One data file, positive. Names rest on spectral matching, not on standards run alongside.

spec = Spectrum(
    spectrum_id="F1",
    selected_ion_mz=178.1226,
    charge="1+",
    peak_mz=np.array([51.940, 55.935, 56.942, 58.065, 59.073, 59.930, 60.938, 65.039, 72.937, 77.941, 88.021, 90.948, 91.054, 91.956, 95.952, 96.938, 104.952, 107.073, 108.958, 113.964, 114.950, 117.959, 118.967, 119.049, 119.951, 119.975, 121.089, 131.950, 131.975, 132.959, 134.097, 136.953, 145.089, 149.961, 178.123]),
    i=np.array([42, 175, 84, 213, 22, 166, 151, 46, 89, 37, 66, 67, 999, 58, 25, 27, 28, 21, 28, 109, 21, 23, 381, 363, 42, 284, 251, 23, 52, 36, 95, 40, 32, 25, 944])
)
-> Ion formula C11H16NO+; adduct and structure open. Estimated probability 0.91. RT 2.6 min. Energy setting: 60.
Fragment ions: 178.123 C11H16NO+ (precursor); 134.097 C9H12N+; 121.089 C8H11N+•; 119.049 C8H7O+; 91.054 C7H7+; 65.039 C5H5+; 58.065 C3H8N+

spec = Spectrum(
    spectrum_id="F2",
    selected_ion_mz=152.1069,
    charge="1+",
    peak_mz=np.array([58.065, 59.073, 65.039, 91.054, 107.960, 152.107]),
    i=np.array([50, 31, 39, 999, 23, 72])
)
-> Ion formula C9H14NO+; adduct and structure open. Class: Benzene and substituted derivatives. Estimated probability 0.99. RT 2.7 min. Energy setting: 60.
Fragment ions: 152.107 C9H14NO+ (precursor); 91.054 C7H7+; 58.065 C3H8N+

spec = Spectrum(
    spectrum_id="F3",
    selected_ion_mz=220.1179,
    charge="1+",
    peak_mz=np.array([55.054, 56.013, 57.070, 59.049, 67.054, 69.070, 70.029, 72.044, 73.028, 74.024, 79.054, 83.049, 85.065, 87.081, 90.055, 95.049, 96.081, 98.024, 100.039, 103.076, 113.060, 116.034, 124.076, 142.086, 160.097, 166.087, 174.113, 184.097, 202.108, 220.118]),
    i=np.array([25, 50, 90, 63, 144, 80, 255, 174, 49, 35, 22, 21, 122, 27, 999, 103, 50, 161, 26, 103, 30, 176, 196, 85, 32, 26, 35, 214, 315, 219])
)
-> Putatively pantothenic acid (C9H17NO5, [M+H]+): CC(C)(CO)C(O)C(=O)NCCC(=O)O. (Organooxygen compounds). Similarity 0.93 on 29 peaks. RT 2.7 min. Energy setting: 60.
Fragment ions: 220.118 C9H18NO5+ (precursor); 202.108 C9H16NO4+; 184.097 C9H14NO3+; 174.113 C8H16NO3+; 166.087 C9H12NO2+; 160.097 C7H14NO3+; 142.086 C7H12NO2+; 124.076 C7H10NO+; 116.034 C4H6NO3+; 113.060 C6H9O2+; 103.076 C5H11O2+; 100.039 C4H6NO2+; 98.024 C4H4NO2+; 96.081 C6H10N+; 95.049 C6H7O+; 90.055 C3H8NO2+; 87.081 C5H11O+; 85.065 C5H9O+; 83.049 C5H7O+; 74.024 C2H4NO2+; 73.028 C3H5O2+; 72.044 C3H6NO+; 70.029 C3H4NO+; 69.070 C5H9+; 67.054 C5H7+; 59.049 C3H7O+; 57.070 C4H9+

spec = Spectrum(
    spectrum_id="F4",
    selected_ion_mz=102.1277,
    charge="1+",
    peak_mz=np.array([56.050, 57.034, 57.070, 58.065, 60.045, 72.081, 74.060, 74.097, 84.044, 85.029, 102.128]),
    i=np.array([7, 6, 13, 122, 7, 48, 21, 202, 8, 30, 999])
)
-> Ion formula C6H16N+; adduct and structure open. Estimated probability 1.00. RT 2.7 min. Energy setting: 60.
Fragment ions: 102.128 C6H16N+ (precursor); 74.097 C4H12N+; 72.081 C4H10N+; 58.065 C3H8N+; 57.070 C4H9+

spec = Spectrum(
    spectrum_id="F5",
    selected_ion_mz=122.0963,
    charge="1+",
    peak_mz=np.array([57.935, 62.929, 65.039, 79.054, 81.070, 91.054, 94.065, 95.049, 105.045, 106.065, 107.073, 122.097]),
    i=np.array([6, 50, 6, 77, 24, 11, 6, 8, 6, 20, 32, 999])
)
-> Ion formula C8H12N+; adduct and structure open. Class: Pyridines and derivatives. Estimated probability 1.00. RT 2.8 min. Energy setting: 60.
Fragment ions: 122.097 C8H12N+ (precursor); 107.073 C7H9N+•; 106.065 C7H8N+; 94.065 C6H8N+; 91.054 C7H7+; 81.070 C6H9+; 79.054 C6H7+; 65.039 C5H5+

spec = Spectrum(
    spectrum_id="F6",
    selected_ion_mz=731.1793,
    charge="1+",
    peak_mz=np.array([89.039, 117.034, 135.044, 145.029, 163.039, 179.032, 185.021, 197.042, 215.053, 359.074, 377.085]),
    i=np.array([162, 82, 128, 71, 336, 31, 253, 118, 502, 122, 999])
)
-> Ion formula C32H36NaO18+; adduct and structure open. Class: Organooxygen compounds. Estimated probability 0.98. RT 2.8 min. Energy setting: 60.
Fragment ions: 377.085 C16H18NaO9+; 359.074 C16H16NaO8+; 215.053 C7H12NaO6+; 197.042 C7H10NaO5+; 185.021 C9H6NaO3+; 163.039 C9H7O3+; 145.029 C9H5O2+; 135.044 C8H7O2+; 117.034 C8H5O+; 89.039 C7H5+

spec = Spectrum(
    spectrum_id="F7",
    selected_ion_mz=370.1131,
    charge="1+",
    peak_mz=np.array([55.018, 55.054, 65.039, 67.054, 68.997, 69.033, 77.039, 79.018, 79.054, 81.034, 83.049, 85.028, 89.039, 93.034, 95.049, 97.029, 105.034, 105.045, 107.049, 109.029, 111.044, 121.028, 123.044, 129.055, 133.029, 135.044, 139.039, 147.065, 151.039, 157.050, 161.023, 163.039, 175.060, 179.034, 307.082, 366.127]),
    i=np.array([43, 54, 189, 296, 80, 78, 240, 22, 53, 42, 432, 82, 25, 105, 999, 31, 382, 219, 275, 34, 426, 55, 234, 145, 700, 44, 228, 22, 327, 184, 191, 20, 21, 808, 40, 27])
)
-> Ion formula C16H20NO9+; adduct and structure open. Estimated probability 0.99. RT 2.8 min. Energy setting: 60.
Fragment ions: 179.034 C9H7O4+; 161.023 C9H5O3+; 157.050 C7H9O4+; 151.039 C8H7O3+; 139.039 C7H7O3+; 135.044 C8H7O2+; 133.029 C8H5O2+; 129.055 C6H9O3+; 123.044 C7H7O2+; 121.028 C7H5O2+; 111.044 C6H7O2+; 107.049 C7H7O+; 105.034 C7H5O+; 95.049 C6H7O+; 93.034 C6H5O+; 85.028 C4H5O2+; 83.049 C5H7O+; 81.034 C5H5O+; 79.054 C6H7+; 77.039 C6H5+; 69.033 C4H5O+; 68.997 C3HO2+; 67.054 C5H7+; 65.039 C5H5+; 55.054 C4H7+; 55.018 C3H3O+

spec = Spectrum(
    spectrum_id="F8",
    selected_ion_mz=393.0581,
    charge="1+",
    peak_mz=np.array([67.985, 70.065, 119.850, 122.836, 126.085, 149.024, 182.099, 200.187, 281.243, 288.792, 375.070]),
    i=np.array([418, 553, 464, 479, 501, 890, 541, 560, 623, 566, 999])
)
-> Unassigned. RT 2.8 min. Energy setting: 60.

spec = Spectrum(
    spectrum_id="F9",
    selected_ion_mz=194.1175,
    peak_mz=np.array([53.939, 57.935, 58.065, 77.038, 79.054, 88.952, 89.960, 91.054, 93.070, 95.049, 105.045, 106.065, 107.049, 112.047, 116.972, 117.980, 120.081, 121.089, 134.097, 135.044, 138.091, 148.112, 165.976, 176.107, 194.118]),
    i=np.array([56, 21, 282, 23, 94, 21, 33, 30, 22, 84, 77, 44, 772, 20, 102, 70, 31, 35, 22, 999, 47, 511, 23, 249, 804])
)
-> Unassigned. RT 2.8 min. Energy setting: 60.

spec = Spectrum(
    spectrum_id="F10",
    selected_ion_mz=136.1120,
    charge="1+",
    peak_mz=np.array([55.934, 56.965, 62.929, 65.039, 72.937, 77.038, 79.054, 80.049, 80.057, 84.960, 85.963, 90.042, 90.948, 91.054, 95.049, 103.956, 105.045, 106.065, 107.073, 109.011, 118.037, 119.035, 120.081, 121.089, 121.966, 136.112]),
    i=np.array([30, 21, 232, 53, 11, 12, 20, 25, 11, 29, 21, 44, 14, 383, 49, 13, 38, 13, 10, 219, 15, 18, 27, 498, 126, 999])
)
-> Ion formula C9H14N+; adduct and structure open. Estimated probability 0.99. RT 2.9 min. Energy setting: 60.
Fragment ions: 136.112 C9H14N+ (precursor); 121.089 C8H11N+•; 120.081 C8H10N+; 91.054 C7H7+; 80.049 C5H6N+; 65.039 C5H5+

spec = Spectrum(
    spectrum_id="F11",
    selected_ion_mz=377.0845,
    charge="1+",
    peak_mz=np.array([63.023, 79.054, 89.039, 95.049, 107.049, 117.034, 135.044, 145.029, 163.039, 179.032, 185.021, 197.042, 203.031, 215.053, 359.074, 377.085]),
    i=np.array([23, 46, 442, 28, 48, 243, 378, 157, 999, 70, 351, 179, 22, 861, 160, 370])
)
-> Level 3: C16H18O9 | [M+Na]+ | Chlorogenic Acid or isomer | O=C(C=Cc1ccc(O)c(O)c1)OC1CC(O)(C(=O)O)CC(O)C1O. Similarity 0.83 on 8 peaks. Possibly an in-source product of F6. RT 2.9 min. Energy setting: 60.
Fragment ions: 377.085 C16H18NaO9+ (precursor); 215.053 C7H12NaO6+; 197.042 C7H10NaO5+; 185.021 C9H6NaO3+; 179.032 C7H8NaO4+; 163.039 C9H7O3+; 145.029 C9H5O2+; 135.044 C8H7O2+; 117.034 C8H5O+

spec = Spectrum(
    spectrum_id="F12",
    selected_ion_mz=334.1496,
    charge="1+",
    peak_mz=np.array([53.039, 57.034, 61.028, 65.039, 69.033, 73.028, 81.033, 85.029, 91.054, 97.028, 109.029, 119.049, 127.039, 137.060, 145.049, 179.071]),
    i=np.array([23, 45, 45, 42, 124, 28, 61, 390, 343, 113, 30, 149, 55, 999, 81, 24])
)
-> C14H24NO8+; most likely C14H20O8 as [M+NH4]+. No structure assigned. Class: Organooxygen compounds. Estimated probability 0.99. RT 2.9 min. Energy setting: 60.
Fragment ions: 145.049 C6H9O4+; 137.060 C8H9O2+; 127.039 C6H7O3+; 119.049 C8H7O+; 97.028 C5H5O2+; 91.054 C7H7+; 85.029 C4H5O2+; 81.033 C5H5O+; 69.033 C4H5O+; 65.039 C5H5+; 61.028 C2H5O2+; 57.034 C3H5O+
Possible structures for C14H20O8 [M+NH4]+ (probability): 2-Hydroxy-4-(2-hydroxyethyl)phenyl-beta-D-glucopyranoside, OCCc1ccc(OC2OC(CO)C(O)C(O)C2O)c(O)c1 0.20; Cimidahurinine, OCCc1ccc(O)c(OC2OC(CO)C(O)C(O)C2O)c1 0.09; other 0.71

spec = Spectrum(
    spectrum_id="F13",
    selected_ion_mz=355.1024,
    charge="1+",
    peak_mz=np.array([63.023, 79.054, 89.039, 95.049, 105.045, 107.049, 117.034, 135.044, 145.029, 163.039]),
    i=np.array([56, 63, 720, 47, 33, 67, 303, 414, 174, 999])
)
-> [M+H]+ of Chlorogenic Acid (C16H18O9); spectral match. O=C(C=Cc1ccc(O)c(O)c1)OC1CC(O)(C(=O)O)CC(O)C1O Could also be Cryptochlorogenic acid (O=C(C=Cc1ccc(O)c(O)c1)OC1C(O)CC(O)(C(=O)O)CC1O). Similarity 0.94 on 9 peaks. RT 2.9 min. Energy setting: 60.
Fragment ions: 163.039 C9H7O3+; 145.029 C9H5O2+; 135.044 C8H7O2+; 117.034 C8H5O+; 107.049 C7H7O+; 95.049 C6H7O+; 89.039 C7H5+; 79.054 C6H7+; 63.023 C5H3+

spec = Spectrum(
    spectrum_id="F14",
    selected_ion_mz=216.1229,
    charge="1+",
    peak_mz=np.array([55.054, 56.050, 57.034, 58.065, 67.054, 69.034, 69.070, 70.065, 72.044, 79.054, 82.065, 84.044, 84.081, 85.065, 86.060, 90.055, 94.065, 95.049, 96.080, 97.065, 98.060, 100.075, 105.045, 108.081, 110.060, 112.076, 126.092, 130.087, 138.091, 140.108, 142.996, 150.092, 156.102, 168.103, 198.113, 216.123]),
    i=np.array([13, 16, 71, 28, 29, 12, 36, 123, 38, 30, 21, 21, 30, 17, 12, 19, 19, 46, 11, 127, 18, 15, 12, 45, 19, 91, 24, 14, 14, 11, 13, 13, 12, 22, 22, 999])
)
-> C10H18NO4+; most likely C10H17NO4 as [M+H]+. No structure assigned. Estimated probability 0.71. RT 2.9 min. Energy setting: 60.
Fragment ions: 216.123 C10H18NO4+ (precursor); 198.113 C10H16NO3+; 168.103 C9H14NO2+; 156.102 C8H14NO2+; 150.092 C9H12NO+; 140.108 C8H14NO+; 138.091 C8H12NO+; 130.087 C6H12NO2+; 126.092 C7H12NO+; 112.076 C6H10NO+; 110.060 C6H8NO+; 108.081 C7H10N+; 100.075 C5H10NO+; 98.060 C5H8NO+; 97.065 C6H9O+; 96.080 C6H10N+; 95.049 C6H7O+; 94.065 C6H8N+; 90.055 C3H8NO2+; 86.060 C4H8NO+; 85.065 C5H9O+; 84.081 C5H10N+; 84.044 C4H6NO+; 82.065 C5H8N+; 79.054 C6H7+; 72.044 C3H6NO+; 70.065 C4H8N+; 69.070 C5H9+; 69.034 C4H5O+; 67.054 C5H7+; 58.065 C3H8N+; 57.034 C3H5O+; 56.050 C3H6N+; 55.054 C4H7+

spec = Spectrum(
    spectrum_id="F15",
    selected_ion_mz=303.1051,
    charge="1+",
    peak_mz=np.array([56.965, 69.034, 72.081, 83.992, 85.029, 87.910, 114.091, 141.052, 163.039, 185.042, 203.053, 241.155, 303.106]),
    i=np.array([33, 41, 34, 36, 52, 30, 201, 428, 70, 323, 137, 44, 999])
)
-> C11H20NaO8+; most likely C11H20O8 as [M+Na]+. No structure assigned. Estimated probability 0.99. RT 3.0 min. Energy setting: 60.
Fragment ions: 303.106 C11H20NaO8+ (precursor); 203.053 C6H12NaO6+; 185.042 C6H10NaO5+; 163.039 C9H7O3+; 141.052 C5H10NaO3+; 85.029 C4H5O2+; 69.034 C4H5O+

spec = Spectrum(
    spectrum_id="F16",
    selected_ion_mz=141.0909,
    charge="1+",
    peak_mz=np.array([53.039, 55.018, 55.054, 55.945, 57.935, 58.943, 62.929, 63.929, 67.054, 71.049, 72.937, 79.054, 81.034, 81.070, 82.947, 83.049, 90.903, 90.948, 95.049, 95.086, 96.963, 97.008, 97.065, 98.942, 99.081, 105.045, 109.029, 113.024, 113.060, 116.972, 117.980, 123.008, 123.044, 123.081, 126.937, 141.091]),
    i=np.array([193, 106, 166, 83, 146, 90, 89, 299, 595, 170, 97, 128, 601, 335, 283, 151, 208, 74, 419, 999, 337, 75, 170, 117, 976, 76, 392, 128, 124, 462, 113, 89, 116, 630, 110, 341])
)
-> C8H13O2+; most likely C8H12O2 as [M+H]+. No structure assigned. Estimated probability 0.95. RT 3.1 min. Energy setting: 60.
Fragment ions: 141.091 C8H13O2+ (precursor); 123.081 C8H11O+; 113.060 C6H9O2+; 99.081 C6H11O+; 97.065 C6H9O+; 95.086 C7H11+; 95.049 C6H7O+; 83.049 C5H7O+; 81.070 C6H9+; 81.034 C5H5O+; 79.054 C6H7+; 71.049 C4H7O+; 67.054 C5H7+; 55.054 C4H7+; 55.018 C3H3O+; 53.039 C4H5+

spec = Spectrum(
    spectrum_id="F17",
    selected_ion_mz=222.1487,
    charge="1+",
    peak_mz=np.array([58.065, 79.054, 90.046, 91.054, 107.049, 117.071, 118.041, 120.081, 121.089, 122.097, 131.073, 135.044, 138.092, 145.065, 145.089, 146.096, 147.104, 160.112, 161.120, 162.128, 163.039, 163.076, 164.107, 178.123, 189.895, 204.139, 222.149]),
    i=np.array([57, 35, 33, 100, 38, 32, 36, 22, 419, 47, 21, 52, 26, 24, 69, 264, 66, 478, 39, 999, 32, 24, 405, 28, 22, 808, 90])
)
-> Ion formula C13H20NO2+; adduct and structure open. Class: Pyridines and derivatives. Estimated probability 1.00. RT 3.1 min. Energy setting: 60.
Fragment ions: 222.149 C13H20NO2+ (precursor); 204.139 C13H18NO+; 164.107 C10H14NO+; 162.128 C11H16N+; 160.112 C11H14N+; 146.096 C10H12N+; 135.044 C8H7O2+; 122.097 C8H12N+; 121.089 C8H11N+•; 91.054 C7H7+; 58.065 C3H8N+

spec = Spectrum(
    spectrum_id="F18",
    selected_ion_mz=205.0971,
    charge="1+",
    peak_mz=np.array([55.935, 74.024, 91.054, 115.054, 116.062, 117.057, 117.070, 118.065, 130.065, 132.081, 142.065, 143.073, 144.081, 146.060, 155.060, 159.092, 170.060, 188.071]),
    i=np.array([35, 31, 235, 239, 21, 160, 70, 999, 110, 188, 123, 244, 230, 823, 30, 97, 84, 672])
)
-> Putatively Tryptophan (C11H12N2O2, [M+H]+): NC(Cc1c[nH]c2ccccc12)C(=O)O. Belongs to Organoheterocyclic compounds / Indoles and derivatives. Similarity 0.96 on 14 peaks. RT 3.1 min. Energy setting: 60.
Fragment ions: 188.071 C11H10NO2+; 170.060 C11H8NO+; 159.092 C10H11N2+ tryptophan immonium; 146.060 C9H8NO+; 144.081 C10H10N+; 143.073 C10H9N+•; 142.065 C10H8N+; 132.081 C9H10N+; 130.065 C9H8N+ indolylmethyl (quinolinium); 118.065 C8H8N+; 117.057 C8H7N+•; 115.054 C9H7+; 91.054 C7H7+

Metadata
Sample origin: Cormus domestica
Instrument: Thermo Q Exactive Orbitrap
Time: T3 (ripening stage 3)
Method: positive mode, data-dependent top5 MS2
Extract: ethanol:water 4:1
Material: fruit
Run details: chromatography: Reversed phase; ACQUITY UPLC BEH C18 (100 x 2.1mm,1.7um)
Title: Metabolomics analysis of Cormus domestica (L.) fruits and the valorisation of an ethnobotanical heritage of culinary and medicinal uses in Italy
